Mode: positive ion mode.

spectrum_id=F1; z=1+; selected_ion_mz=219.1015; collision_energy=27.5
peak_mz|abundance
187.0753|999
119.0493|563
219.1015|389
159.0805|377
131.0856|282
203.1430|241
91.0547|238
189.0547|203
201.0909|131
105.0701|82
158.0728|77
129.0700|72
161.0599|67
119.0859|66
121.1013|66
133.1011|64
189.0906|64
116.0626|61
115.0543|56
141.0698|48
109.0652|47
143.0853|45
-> C13H15O3+; most likely C13H14O3 as [M+H]+. No structure assigned. Estimated probability 0.95.
Peak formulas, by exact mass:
  219.1015 C13H15O3+ (precursor)
  201.0909 C13H13O2+
  189.0906 C12H13O2+
  189.0547 C11H9O3+
  187.0753 C12H11O2+
  161.0599 C10H9O2+
  159.0805 C11H11O+
  143.0853 C11H11+
  141.0698 C11H9+
  133.1011 C10H13+
  131.0856 C10H11+
  129.0700 C10H9+
  121.1013 C9H13+
  119.0859 C9H11+
  119.0493 C8H7O+
  115.0543 C9H7+
  109.0652 C7H9O+
  105.0701 C8H9+
  91.0547 C7H7+

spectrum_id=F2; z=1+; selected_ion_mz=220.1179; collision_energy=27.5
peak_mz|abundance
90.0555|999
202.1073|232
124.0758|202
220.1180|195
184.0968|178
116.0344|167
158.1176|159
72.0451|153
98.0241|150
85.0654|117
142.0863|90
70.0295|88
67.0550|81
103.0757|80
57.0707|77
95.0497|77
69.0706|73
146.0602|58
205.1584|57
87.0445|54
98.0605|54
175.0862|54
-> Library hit: pantothenic acid; C9H17NO5; [M+H]+; CC(C)(CO)C(O)C(=O)NCCC(=O)O.
Peak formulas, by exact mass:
  220.1180 C9H18NO5+ (precursor)
  202.1073 C9H16NO4+
  184.0968 C9H14NO3+
  142.0863 C7H12NO2+
  124.0758 C7H10NO+
  116.0344 C4H6NO3+ (piece *C(=O)NCCC(=O)O)
  103.0757 C5H11O2+ (piece *C(O)C(C)(C)CO)
  98.0241 C4H4NO2+
  95.0497 C6H7O+
  90.0555 C3H8NO2+
  85.0654 C5H9O+
  72.0451 C3H6NO+
  70.0295 C3H4NO+
  69.0706 C5H9+
  67.0550 C5H7+
  57.0707 C4H9+

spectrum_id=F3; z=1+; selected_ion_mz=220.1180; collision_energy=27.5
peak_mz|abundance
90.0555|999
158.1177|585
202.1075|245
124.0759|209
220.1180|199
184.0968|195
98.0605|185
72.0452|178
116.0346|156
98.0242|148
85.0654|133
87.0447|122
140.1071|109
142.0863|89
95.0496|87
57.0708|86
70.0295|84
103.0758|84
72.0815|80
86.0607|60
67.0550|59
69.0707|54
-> Formula C9H17NO5, ion [M+H]+. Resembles pantothenic acid (CC(C)(CO)C(O)C(=O)NCCC(=O)O) but not peak for peak; possibly an isomer.
Peak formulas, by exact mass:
  220.1180 C9H18NO5+ (precursor)
  202.1075 C9H16NO4+
  184.0968 C9H14NO3+
  142.0863 C7H12NO2+
  124.0759 C7H10NO+
  116.0346 C4H6NO3+
  103.0758 C5H11O2+
  98.0242 C4H4NO2+
  95.0496 C6H7O+
  90.0555 C3H8NO2+
  85.0654 C5H9O+
  72.0452 C3H6NO+
  70.0295 C3H4NO+
  69.0707 C5H9+
  67.0550 C5H7+
  57.0708 C4H9+

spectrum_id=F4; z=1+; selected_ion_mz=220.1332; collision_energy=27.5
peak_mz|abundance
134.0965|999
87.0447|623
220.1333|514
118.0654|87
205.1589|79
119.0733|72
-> Ion formula C13H18NO2+; adduct and structure open. Estimated probability 0.97.
Peak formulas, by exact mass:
  220.1333 C13H18NO2+ (precursor)
  134.0965 C9H12N+
  118.0654 C8H8N+
  87.0447 C4H7O2+

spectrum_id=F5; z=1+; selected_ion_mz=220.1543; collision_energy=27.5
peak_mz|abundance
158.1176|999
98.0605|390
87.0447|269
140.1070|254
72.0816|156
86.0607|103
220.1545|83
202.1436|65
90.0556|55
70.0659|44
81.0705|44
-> Ion formula C10H22NO4+; adduct and structure open. Estimated probability 1.00.
Peak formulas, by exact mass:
  220.1545 C10H22NO4+ (precursor)
  202.1436 C10H20NO3+
  158.1176 C8H16NO2+
  140.1070 C8H14NO+
  98.0605 C5H8NO+
  90.0556 C3H8NO2+
  87.0447 C4H7O2+
  86.0607 C4H8NO+
  81.0705 C6H9+
  72.0816 C4H10N+
  70.0659 C4H8N+

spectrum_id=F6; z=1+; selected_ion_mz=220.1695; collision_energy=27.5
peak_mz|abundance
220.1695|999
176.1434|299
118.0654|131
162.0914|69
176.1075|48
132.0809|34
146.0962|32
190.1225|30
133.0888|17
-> C14H22NO+; most likely C14H21NO as [M+H]+. No structure assigned. Estimated probability 0.98.
Candidates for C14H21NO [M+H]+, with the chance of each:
  4-(4-butylphenyl)morpholine, CCCCc1ccc(N2CCOCC2)cc1: 0.14
  4-[4-(2-methylpropyl)phenyl]morpholine, CC(C)Cc1ccc(N2CCOCC2)cc1: 0.05
  4-[3-(2-methylpropyl)phenyl]morpholine, CC(C)Cc1cccc(N2CCOCC2)c1: 0.04
  none of these: 0.77
Peak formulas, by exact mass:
  220.1695 C14H22NO+ (precursor)
  190.1225 C12H16NO+
  176.1434 C12H18N+
  176.1075 C11H14NO+
  162.0914 C10H12NO+
  146.0962 C10H12N+
  132.0809 C9H10N+
  118.0654 C8H8N+

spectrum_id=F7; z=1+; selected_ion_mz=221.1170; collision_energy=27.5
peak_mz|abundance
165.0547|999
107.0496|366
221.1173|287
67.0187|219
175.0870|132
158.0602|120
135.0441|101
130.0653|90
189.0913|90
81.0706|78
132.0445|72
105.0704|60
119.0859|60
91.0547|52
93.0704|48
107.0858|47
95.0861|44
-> Ion formula C13H17O3+; adduct and structure open. Estimated probability 1.00.
Peak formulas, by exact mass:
  221.1173 C13H17O3+ (precursor)
  189.0913 C12H13O2+
  165.0547 C9H9O3+
  135.0441 C8H7O2+
  119.0859 C9H11+
  107.0858 C8H11+
  107.0496 C7H7O+
  105.0704 C8H9+
  95.0861 C7H11+
  93.0704 C7H9+
  91.0547 C7H7+
  81.0706 C6H9+
  67.0187 C4H3O+

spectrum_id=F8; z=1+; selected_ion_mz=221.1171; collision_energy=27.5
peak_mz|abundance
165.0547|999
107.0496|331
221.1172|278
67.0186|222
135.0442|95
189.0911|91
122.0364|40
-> Ion formula C13H17O3+; adduct and structure open. Estimated probability 1.00.
Peak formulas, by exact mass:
  221.1172 C13H17O3+ (precursor)
  189.0911 C12H13O2+
  165.0547 C9H9O3+
  135.0442 C8H7O2+
  107.0496 C7H7O+
  67.0186 C4H3O+

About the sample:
Organism listed for the study: Artocarpus heterophyllus
Mass spectrometer: Q Exactive
Dataset: Reference metabolome of Artocarpus heterophyllus, several tissues, redundant spectra removed
